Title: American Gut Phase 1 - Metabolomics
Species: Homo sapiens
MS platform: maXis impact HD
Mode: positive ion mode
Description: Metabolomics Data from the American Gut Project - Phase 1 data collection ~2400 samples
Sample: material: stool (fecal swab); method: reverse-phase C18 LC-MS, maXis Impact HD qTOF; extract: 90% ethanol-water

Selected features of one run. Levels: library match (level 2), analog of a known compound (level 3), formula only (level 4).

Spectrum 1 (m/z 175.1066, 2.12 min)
(86.096,0.552) <C5H12N+ (loss of C2H3NO3)>,
(129.100,0.229),
(132.100,1.000) <C6H14NO2+ (loss of HNCO)>,
(175.106,0.111) <C7H15N2O3+ (precursor)>
Annotation?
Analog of N-acetyl-l-leucine (CC(=O)NC(CC(C)C)C(=O)O); mass difference +0.9952, +N -CH. Formula C7H14N2O3, [M+H]+.

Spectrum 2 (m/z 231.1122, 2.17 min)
(130.064,0.134) <C9H8N+>,
(143.072,0.227) <C10H9N+•>,
(154.064,0.088) <C11H8N+ (loss of C2H7NO2)>,
(158.096,1.000) <C11H12N+ (loss of C2H3NO2)>,
(159.097,0.173),
(168.079,0.188) <C12H10N+ (loss of CH5NO2)>,
(169.083,0.128),
(188.070,0.115) <C11H10NO2+ (loss of C2H5N)>,
(214.084,0.356) <C13H12NO2+ (loss of NH3)>,
(231.114,0.688) <C13H15N2O2+ (precursor)>
Which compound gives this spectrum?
Formula C13H14N2O2, ion [M+H]+. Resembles Tetrahydroharman-3-carboxylic acid (c1ccc2c3c([nH]c2c1)C(C)NC(C(=O)O)C3) but not peak for peak; possibly an isomer.

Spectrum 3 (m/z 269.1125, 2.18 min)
(134.096,0.714) <C9H12N+>,
(135.097,0.105),
(160.073,0.125),
(161.107,0.247) <C10H13N2+>,
(178.086,0.752) <C10H12NO2+ (loss of C2H5NO3)>,
(179.089,0.237),
(197.127,0.250) <C10H17N2O2+ (loss of C2O3)>,
(205.097,1.000) <C11H13N2O2+ (loss of CH2O2 + H2O)>,
(223.110,0.288),
(269.113,0.676) <C12H17N2O5+ (precursor)>
Best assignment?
C12H17N2O5+; most likely C12H16N2O5 as [M+H]+. No structure assigned. Class: Carboxylic acids and derivatives. (p = 0.96).
Structure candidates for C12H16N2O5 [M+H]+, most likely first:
  18% NC(CCCCn1c(C=O)ccc1C(=O)O)C(=O)O (in silico)
  82% something else

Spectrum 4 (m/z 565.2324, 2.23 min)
(100.076,0.435) <C5H10NO+>,
(128.070,0.234) <C6H10NO2+>,
(142.086,0.178) <C7H12NO2+>,
(159.113,0.239),
(163.109,0.173),
(205.120,0.781) <C11H15N3O+•>,
(273.104,0.186),
(315.120,0.188),
(547.214,0.379),
(565.229,1.000) <C22H37N4O13+ (precursor)>
What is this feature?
C22H36N4O13, seen as [M+H]+; assigned to Aerobactin, CC(=O)N(O)CCCCC(NC(=O)CC(O)(CC(=O)NC(CCCCN(O)C(C)=O)C(=O)O)C(=O)O)C(=O)O. (p = 1.00).
Structure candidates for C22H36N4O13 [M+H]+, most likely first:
  100% Aerobactin, CC(=O)N(O)CCCCC(NC(=O)CC(O)(CC(=O)NC(CCCCN(O)C(C)=O)C(=O)O)C(=O)O)C(=O)O
  0% something else

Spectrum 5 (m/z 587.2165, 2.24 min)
(98.966,0.084),
(181.093,0.081) <C4H13N4O4+>,
(227.100,0.436) <C8H16N2NaO4+>,
(249.101,0.081) <C16H13N2O+>,
(383.103,0.328),
(384.112,0.260) <C13H22NO12+>,
(404.172,0.084),
(408.819,0.079),
(474.109,0.081),
(587.217,1.000) <C22H36N4NaO13+ (precursor)>
What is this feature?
C22H36N4O13, seen as [M+Na]+; assigned to Aerobactin, CC(=O)N(O)CCCCC(NC(=O)CC(O)(CC(=O)NC(CCCCN(O)C(C)=O)C(=O)O)C(=O)O)C(=O)O. (p = 1.00).
Structure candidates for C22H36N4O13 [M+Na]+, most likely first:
  100% Aerobactin, CC(=O)N(O)CCCCC(NC(=O)CC(O)(CC(=O)NC(CCCCN(O)C(C)=O)C(=O)O)C(=O)O)C(=O)O
  0% something else

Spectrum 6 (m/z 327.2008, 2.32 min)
(89.059,0.930) <C4H9O2+>,
(133.085,0.923) <C6H13O3+>,
(134.089,0.060),
(177.111,0.381) <C8H17O4+>,
(221.137,0.081) <C10H21O5+>,
(239.148,0.071) <C10H23O6+ (loss of C4H8O2)>,
(283.174,0.086) <C12H27O7+ (loss of C2H4O)>,
(327.201,1.000) <C14H31O8+ (precursor)>
What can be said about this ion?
Ion formula C14H31O8+; adduct and structure open. (p = 1.00)

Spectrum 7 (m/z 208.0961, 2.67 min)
(120.080,1.000) <C8H10N+ phenylalanine immonium>,
(121.083,0.094),
(162.090,0.302) <C10H12NO+ (loss of CH2O2)>,
(166.086,0.551) <C9H12NO2+ (loss of C2H2O)>,
(167.088,0.051),
(190.082,0.047),
(208.095,0.115) <C11H14NO3+ (precursor)>
Annotation?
Putatively N-acetylphenylalanine (C11H13NO3, [M+H]+): O=C(C)NC(Cc1ccccc1)C(=O)O

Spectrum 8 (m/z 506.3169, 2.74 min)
(89.059,0.196) <C4H9O2+>,
(103.038,1.000) <C4H7O3+>,
(133.085,0.281) <C6H13O3+>,
(147.064,0.250) <C6H11O4+>,
(191.091,0.280) <C8H15O5+>,
(235.117,0.188) <C10H19O6+>,
(451.215,0.263),
(487.242,0.626),
(504.265,0.829),
(506.319,0.219) <C21H48NO12+ (precursor)>
Annotation?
C21H48NO12+; most likely C21H44O12 as [M+NH4]+. No structure assigned. (p = 0.95)
